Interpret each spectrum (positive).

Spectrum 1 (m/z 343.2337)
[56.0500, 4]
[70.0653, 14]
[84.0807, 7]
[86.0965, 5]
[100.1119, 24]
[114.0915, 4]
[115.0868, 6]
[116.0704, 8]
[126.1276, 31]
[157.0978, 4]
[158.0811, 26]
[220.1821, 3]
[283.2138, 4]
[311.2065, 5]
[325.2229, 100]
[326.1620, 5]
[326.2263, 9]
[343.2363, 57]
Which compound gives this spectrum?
No annotation. It comes off at 3.1 min.

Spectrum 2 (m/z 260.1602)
[70.0654, 17] C4H8N+ loss of C7H14N2O4
[83.0604, 27] C4H7N2+ loss of C7H15NO4
[84.0446, 30] C4H6NO+ loss of C7H16N2O3
[84.0808, 51] C5H10N+ loss of C6H12N2O4
[86.0963, 59] C5H12N+ loss of C6H10N2O4
[96.0442, 25] C5H6NO+ loss of C6H16N2O3
[129.1022, 18] C6H13N2O+ loss of C5H9NO3
[130.0861, 28] C6H12NO2+ loss of C5H10N2O2
[132.1017, 21] C6H14NO2+ loss of C5H8N2O2
[135.0274, 16]
[147.1125, 18] C6H15N2O2+ loss of C5H7NO2
[160.0867, 100] C9H10N3+ loss of C2H12O4
[197.1280, 32] C10H17N2O2+ loss of CH5NO2
[214.1438, 17]
[216.0765, 72]
[233.1060, 31]
[242.1516, 31]
[243.1335, 18] C11H19N2O4+ loss of NH3
Annotation?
Likely formula C11H21N3O4 ([M+H]+, ion C11H22N3O4+). Likely class: Carboxylic acids and derivatives. It comes off at 0.6 min.

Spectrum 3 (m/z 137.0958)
[55.0546, 8] C4H7+ loss of C5H6O
[57.0338, 4] C3H5O+ loss of C6H8
[67.0545, 67] C5H7+ loss of C4H6O
[69.0337, 9] C4H5O+ loss of C5H8
[69.0701, 22] C5H9+ loss of C4H4O
[79.0543, 16] C6H7+ loss of C3H6O
[81.0336, 12] C5H5O+ loss of C4H8
[81.0699, 32] C6H9+ loss of C3H4O
[91.0542, 24] C7H7+ loss of C2H6O
[93.0698, 17] C7H9+ loss of C2H4O
[95.0490, 24] C6H7O+ loss of C3H6
[95.0854, 27] C7H11+ loss of C2H2O
[107.0855, 7] C8H11+ loss of CH2O
[109.0647, 12] C7H9O+ loss of C2H4
[109.1010, 45] C8H13+ loss of CO
[119.0854, 15] C9H11+ loss of H2O
[122.0359, 12]
[137.0959, 100] precursor
What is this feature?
Composition C9H13O+; not identified further. It comes off at 3.5 min.

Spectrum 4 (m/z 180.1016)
[56.9652, 2]
[91.0541, 3] C7H7+ loss of C3H7NO2
[93.0697, 3] C7H9+ loss of C3H5NO2
[95.0853, 3] C7H11+ loss of C3H3NO2
[105.0696, 3] C8H9+ loss of C2H5NO2
[107.0854, 3] C8H11+ loss of C2H3NO2
[110.0962, 2] C7H12N+ loss of C3H2O2
[119.0852, 4] C9H11+ loss of CH3NO2
[120.0806, 14] C8H10N+ loss of C2H4O2
[121.0886, 9] C8H11N+•
[121.1007, 4] C9H13+ loss of CHNO2
[123.0802, 3] C8H11O+ loss of C2H3NO
[133.1008, 3]
[134.0960, 3] C9H12N+ loss of CH2O2
[136.1119, 4] C9H14N+ loss of CO2
[138.0911, 17] C8H12NO+ loss of C2H2O
[162.0908, 6] C10H12NO+ loss of H2O
[180.1016, 100] precursor
What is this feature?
Composition C10H14NO2+; not identified further. It comes off at 3.1 min.

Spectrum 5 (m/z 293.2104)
[67.0545, 61] C5H7+
[69.0702, 18] C5H9+
[81.0699, 83] C6H9+
[93.0698, 24] C7H9+
[95.0491, 36] C6H7O+ loss of C12H22O2
[95.0854, 75] C7H11+ loss of C11H18O3
[107.0854, 22] C8H11+ loss of C10H18O3
[109.1011, 38] C8H13+ loss of C10H16O3
[119.0855, 19] C9H11+ loss of C9H18O3
[121.1010, 21] C9H13+ loss of C9H16O3
[123.1166, 18] C9H15+ loss of C9H14O3
[131.0856, 17] C10H11+ loss of C8H18O3
[145.1012, 14] C11H13+ loss of C7H16O3
[149.0960, 15] C10H13O+ loss of C8H16O2
[151.1116, 62] C10H15O+ loss of C8H14O2
[163.1116, 17] C11H15O+ loss of C7H14O2
[275.2004, 21] C18H27O2+ loss of H2O
[293.2113, 100] precursor
Best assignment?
Composition C18H29O3+; not identified further. Likely class: Fatty Acyls. It comes off at 5.6 min.

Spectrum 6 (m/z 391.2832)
[81.0700, 42] C6H9+
[95.0854, 39] C7H11+
[107.0858, 31] C8H11+
[109.1013, 26] C8H13+
[119.0859, 28] C9H11+
[121.1016, 28] C9H13+
[145.1017, 30] C11H13+
[147.1164, 43] C11H15+
[159.1177, 35]
[161.1320, 41] C12H17+
[187.1490, 27]
[199.1488, 27] C15H19+ loss of C9H20O4
[215.1794, 51] C16H23+ loss of C8H16O4
[309.2570, 76] C23H33+ loss of CH6O4
[327.2676, 77] C23H35O+ loss of CH2O2 + H2O
[337.2520, 39] C24H33O+ loss of 3 H2O
[355.2626, 100] C24H35O2+ loss of 2 H2O
[373.2743, 51] C24H37O3+ loss of H2O
Identity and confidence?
Likely formula C24H38O4 ([M+H]+, ion C24H39O4+). Likely class: Steroids and steroid derivatives. It comes off at 5.5 min.
Structure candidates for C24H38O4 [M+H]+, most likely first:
12-Ketolithocholic acid, CC(CCC(=O)O)C1CCC2C3CCC4CC(O)CCC4(C)C3CC(=O)C12C: 20%
3beta-Hydroxy-11-oxo-5beta-cholan-24-oic Acid, CC(CCC(=O)O)C1CCC2C3CCC4CC(O)CCC4(C)C3C(=O)CC12C: 6%
3a,7k-chenodeoxy-cholic-acid, CC(CCC(=O)O)C1CCC2C3C(=O)CC4CC(O)CCC4(C)C3CCC12C: 6%
7beta-Hydroxy-12-oxo-5beta-cholan-24-oic Acid, CC(CCC(=O)O)C1CCC2C3C(O)CC4CCCCC4(C)C3CC(=O)C12C: 3%
not listed: 65%

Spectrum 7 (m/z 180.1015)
[56.9652, 13]
[57.0338, 2] C3H5O+ loss of C7H9NO
[81.0701, 2] C6H9+ loss of C4H5NO2
[93.0697, 2] C7H9+ loss of C3H5NO2
[95.0854, 2] C7H11+ loss of C3H3NO2
[97.9912, 6]
[110.0962, 3] C7H12N+ loss of C3H2O2
[116.0018, 2]
[116.9719, 8]
[119.0855, 3] C9H11+ loss of CH3NO2
[120.0807, 14] C8H10N+ loss of C2H4O2
[121.0885, 9] C8H11N+•
[133.1011, 2]
[136.1118, 4] C9H14N+ loss of CO2
[138.0913, 17] C8H12NO+ loss of C2H2O
[156.9691, 4]
[162.0909, 6] C10H12NO+ loss of H2O
[180.1018, 100] precursor
What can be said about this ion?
Composition C10H14NO2+; not identified further. It comes off at 5.1 min.

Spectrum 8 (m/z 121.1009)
[53.0390, 7] C4H5+ loss of C5H8
[55.0183, 1]
[55.0546, 7] C4H7+ loss of C5H6
[65.0387, 3]
[67.0545, 19] C5H7+ loss of C4H6
[79.0543, 53] C6H7+ loss of C3H6
[80.0577, 1]
[91.0541, 17] C7H7+ loss of C2H6
[92.0574, 5]
[93.0698, 100] C7H9+ loss of C2H4
[94.0732, 3]
[95.0489, 3]
[97.0073, 2]
[102.0915, 1]
[103.0540, 8]
[105.0698, 16] C8H9+ loss of CH4
[119.0855, 2]
[121.1010, 81] precursor
What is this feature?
Composition C9H13+; not identified further. It comes off at 4.6 min.

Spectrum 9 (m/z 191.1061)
[67.0544, 10] C5H7+ loss of C7H8O2
[79.0543, 11] C6H7+ loss of C6H8O2
[81.0699, 9] C6H9+ loss of C6H6O2
[91.0541, 12] C7H7+ loss of C5H8O2
[93.0697, 16] C7H9+ loss of C5H6O2
[105.0697, 8] C8H9+ loss of C4H6O2
[107.0854, 11] C8H11+ loss of C4H4O2
[117.0696, 10] C9H9+ loss of C3H6O2
[119.0853, 13] C9H11+ loss of C3H4O2
[121.1010, 16] C9H13+ loss of C3H2O2
[129.0695, 8] C10H9+ loss of C2H6O2
[131.0852, 31] C10H11+ loss of C2H4O2
[135.1165, 17] C10H15+ loss of C2O2
[145.1009, 40] C11H13+ loss of CH2O2
[155.0853, 9] C12H11+ loss of 2 H2O
[163.1115, 68] C11H15O+ loss of CO
[173.0958, 37] C12H13O+ loss of H2O
[191.1062, 100] precursor
What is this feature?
Composition C12H15O2+; not identified further. It comes off at 4.3 min.

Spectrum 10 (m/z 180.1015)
[56.9653, 2]
[67.0544, 2] C5H7+ loss of C5H7NO2
[81.0699, 4] C6H9+ loss of C4H5NO2
[93.0699, 2] C7H9+ loss of C3H5NO2
[95.0854, 3] C7H11+ loss of C3H3NO2
[105.0700, 2] C8H9+ loss of C2H5NO2
[110.0964, 3] C7H12N+ loss of C3H2O2
[119.0854, 3] C9H11+ loss of CH3NO2
[120.0806, 14] C8H10N+ loss of C2H4O2
[121.0884, 9] C8H11N+•
[121.1010, 2] C9H13+ loss of CHNO2
[133.1012, 3]
[134.0962, 2] C9H12N+ loss of CH2O2
[136.1118, 4] C9H14N+ loss of CO2
[138.0911, 16] C8H12NO+ loss of C2H2O
[161.1324, 2]
[162.0910, 6] C10H12NO+ loss of H2O
[180.1016, 100] precursor
What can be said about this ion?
Composition C10H14NO2+; not identified further. It comes off at 4.3 min.

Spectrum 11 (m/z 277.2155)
[55.0547, 17] C4H7+
[67.0545, 31] C5H7+
[69.0701, 22] C5H9+
[79.0543, 34] C6H7+ loss of C12H22O2
[81.0699, 39] C6H9+ loss of C12H20O2
[91.0542, 16] C7H7+ loss of C11H22O2
[93.0698, 67] C7H9+ loss of C11H20O2
[95.0854, 35] C7H11+ loss of C11H18O2
[105.0697, 20] C8H9+ loss of C10H20O2
[107.0855, 46] C8H11+ loss of C10H18O2
[109.1011, 17] C8H13+ loss of C10H16O2
[119.0853, 20] C9H11+ loss of C9H18O2
[121.1010, 48] C9H13+ loss of C9H16O2
[133.1010, 20] C10H13+ loss of C8H16O2
[135.1166, 40] C10H15+ loss of C8H14O2
[147.1168, 21] C11H15+ loss of C7H14O2
[149.1324, 30] C11H17+ loss of C7H12O2
[277.2152, 100] precursor
Best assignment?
Composition C18H29O2+; not identified further. It comes off at 4.7 min.

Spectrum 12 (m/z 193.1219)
[67.0544, 13] C5H7+ loss of C7H10O2
[79.0543, 10] C6H7+ loss of C6H10O2
[81.0699, 14] C6H9+ loss of C6H8O2
[91.0540, 25] C7H7+ loss of C5H10O2
[93.0697, 9] C7H9+ loss of C5H8O2
[95.0489, 11] C6H7O+ loss of C6H10O
[97.0646, 16] C6H9O+ loss of C6H8O
[105.0697, 19] C8H9+ loss of C4H8O2
[109.0646, 11] C7H9O+ loss of C5H8O
[119.0853, 24] C9H11+ loss of C3H6O2
[129.0696, 13] C10H9+ loss of C2H8O2
[131.0853, 12] C10H11+ loss of C2H6O2
[133.1009, 40] C10H13+ loss of C2H4O2
[147.1165, 76] C11H15+ loss of CH2O2
[149.0958, 21] C10H13O+ loss of C2H4O
[157.1010, 63] C12H13+ loss of 2 H2O
[175.1114, 100] C12H15O+ loss of H2O
[193.1219, 90] precursor
Which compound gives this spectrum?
Composition C12H17O2+; not identified further. It comes off at 4.0 min.

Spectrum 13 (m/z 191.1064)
[93.0698, 8] C7H9+ loss of C5H6O2
[95.0855, 7] C7H11+ loss of C5H4O2
[105.0697, 6] C8H9+ loss of C4H6O2
[107.0487, 5] C7H7O+ loss of C5H8O
[107.0853, 11] C8H11+ loss of C4H4O2
[109.1012, 5] C8H13+ loss of C4H2O2
[111.0439, 5] C6H7O2+ loss of C6H8
[121.1011, 15] C9H13+ loss of C3H2O2
[131.0855, 10] C10H11+ loss of C2H4O2
[135.0803, 17] C9H11O+ loss of C3H4O
[135.1168, 10] C10H15+ loss of C2O2
[145.1010, 14] C11H13+ loss of CH2O2
[162.0547, 6]
[163.1117, 16] C11H15O+ loss of CO
[173.0959, 18] C12H13O+ loss of H2O
[173.1326, 12]
[176.0831, 10] C11H12O2+•
[191.1064, 100] precursor
Identity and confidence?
Composition C12H15O2+; not identified further. It comes off at 5.3 min.

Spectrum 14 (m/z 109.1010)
[53.0391, 19] C4H5+ loss of C4H8
[55.0547, 7] C4H7+ loss of C4H6
[65.0389, 2]
[67.0545, 100] C5H7+ loss of C3H6
[68.0578, 3]
[69.0702, 4] C5H9+ loss of C3H4
[72.9374, 3]
[77.9989, 10]
[79.0543, 8] C6H7+ loss of C2H6
[81.0336, 60]
[81.0700, 34] C6H9+ loss of C2H4
[82.0369, 2]
[86.0064, 9]
[87.0041, 75]
[90.9476, 3]
[96.0093, 7]
[107.0854, 3]
[109.1011, 90] precursor
What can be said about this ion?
Composition C8H13+; not identified further. It comes off at 5.1 min.

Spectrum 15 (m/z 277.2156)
[67.0545, 21] C5H7+
[69.0701, 12] C5H9+
[79.0543, 27] C6H7+ loss of C12H22O2
[81.0699, 32] C6H9+ loss of C12H20O2
[91.0540, 11] C7H7+ loss of C11H22O2
[93.0698, 54] C7H9+ loss of C11H20O2
[95.0854, 28] C7H11+ loss of C11H18O2
[105.0697, 13] C8H9+ loss of C10H20O2
[107.0854, 43] C8H11+ loss of C10H18O2
[109.1010, 15] C8H13+ loss of C10H16O2
[119.0854, 13] C9H11+ loss of C9H18O2
[121.1010, 43] C9H13+ loss of C9H16O2
[133.1010, 15] C10H13+ loss of C8H16O2
[135.1166, 44] C10H15+ loss of C8H14O2
[147.1167, 16] C11H15+ loss of C7H14O2
[149.1324, 29] C11H17+ loss of C7H12O2
[259.2050, 14] C18H27O+ loss of H2O
[277.2156, 100] precursor
Which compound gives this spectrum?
Composition C18H29O2+; not identified further. It comes off at 5.3 min.

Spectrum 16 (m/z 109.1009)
[53.0026, 1]
[53.0390, 3]
[55.0546, 7] C4H7+ loss of C4H6
[65.0388, 3]
[67.0545, 100] C5H7+ loss of C3H6
[68.0578, 2]
[69.0700, 3]
[77.9988, 2]
[79.0543, 8] C6H7+ loss of C2H6
[80.0576, 1]
[81.0335, 6]
[81.0699, 30] C6H9+ loss of C2H4
[86.0063, 1]
[87.0040, 8]
[91.0541, 1]
[92.0574, 1]
[107.0853, 4]
[109.1010, 80] precursor
What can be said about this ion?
Composition C8H13+; not identified further. May be an in-source fragment. It comes off at 4.4 min.

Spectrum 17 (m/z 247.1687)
[81.0700, 18] C6H9+ loss of C10H14O2
[93.0698, 23] C7H9+ loss of C9H14O2
[95.0854, 21] C7H11+ loss of C9H12O2
[105.0695, 24] C8H9+ loss of C8H14O2
[107.0855, 22] C8H11+ loss of C8H12O2
[119.0855, 34] C9H11+ loss of C7H12O2
[121.1012, 18] C9H13+ loss of C7H10O2
[124.0871, 14]
[131.0854, 15] C10H11+ loss of C6H12O2
[133.1012, 32] C10H13+ loss of C6H10O2
[145.1012, 36] C11H13+ loss of C5H10O2
[147.1169, 17] C11H15+ loss of C5H8O2
[159.1169, 32] C12H15+ loss of C4H8O2
[173.1328, 21] C13H17+ loss of C3H6O2
[187.1482, 36] C14H19+ loss of C2H4O2
[201.1636, 74] C15H21+ loss of CH2O2
[229.1956, 15]
[247.1690, 100] precursor
Identity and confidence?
Composition C16H23O2+; not identified further. It comes off at 5.4 min.

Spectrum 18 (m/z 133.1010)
[55.0545, 1]
[67.0544, 1]
[72.9374, 1]
[73.9377, 1]
[79.0543, 3] C6H7+ loss of C4H6
[89.0020, 4]
[91.0542, 36] C7H7+ loss of C3H6
[92.0576, 2]
[93.0699, 3]
[98.0071, 1]
[103.0538, 1]
[105.0698, 70] C8H9+ loss of C2H4
[106.0729, 1]
[115.0542, 1]
[117.0697, 1]
[118.0775, 1]
[131.0852, 7]
[133.1011, 100] precursor
Best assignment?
Composition C10H13+; not identified further. It comes off at 5.1 min.

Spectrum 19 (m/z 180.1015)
[56.9651, 12]
[79.0543, 4] C6H7+ loss of C4H7NO2
[81.0700, 4] C6H9+ loss of C4H5NO2
[91.0540, 6] C7H7+ loss of C3H7NO2
[93.0697, 5] C7H9+ loss of C3H5NO2
[97.9910, 5]
[105.0695, 5] C8H9+ loss of C2H5NO2
[107.0850, 4] C8H11+ loss of C2H3NO2
[119.0852, 5] C9H11+ loss of CH3NO2
[120.0804, 17] C8H10N+ loss of C2H4O2
[121.0886, 11] C8H11N+•
[133.1007, 8]
[135.0804, 4] C9H11O+ loss of CH3NO
[136.1118, 4] C9H14N+ loss of CO2
[138.0911, 16] C8H12NO+ loss of C2H2O
[151.1115, 4]
[162.0903, 6] C10H12NO+ loss of H2O
[180.1014, 100] precursor
Annotation?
Composition C10H14NO2+; not identified further. It comes off at 3.8 min.

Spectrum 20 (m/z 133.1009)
[55.0547, 2]
[67.0545, 1]
[79.0544, 3] C6H7+ loss of C4H6
[89.0021, 2]
[91.0542, 33] C7H7+ loss of C3H6
[92.0575, 3]
[93.0698, 2]
[105.0699, 73] C8H9+ loss of C2H4
[106.0732, 3]
[115.0540, 1]
[117.0703, 2]
[118.0775, 2]
[131.0854, 8]
[133.1011, 100] precursor
What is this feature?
Composition C10H13+; not identified further. It comes off at 5.8 min.

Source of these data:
Sample origin: Mus musculus
Mass spectrometer: Q Exactive
Run details: time: post stress; extract: methanol-water (1:1); strain: C57BL/6N; sleep: ad libitum; treatment: MV; material: stool; latitude and longitude as deposited: 42.06 N, 87.67 W; method: C18 reverse phase, positive mode, Q Exactive
Dataset: ONR Primary - Stool
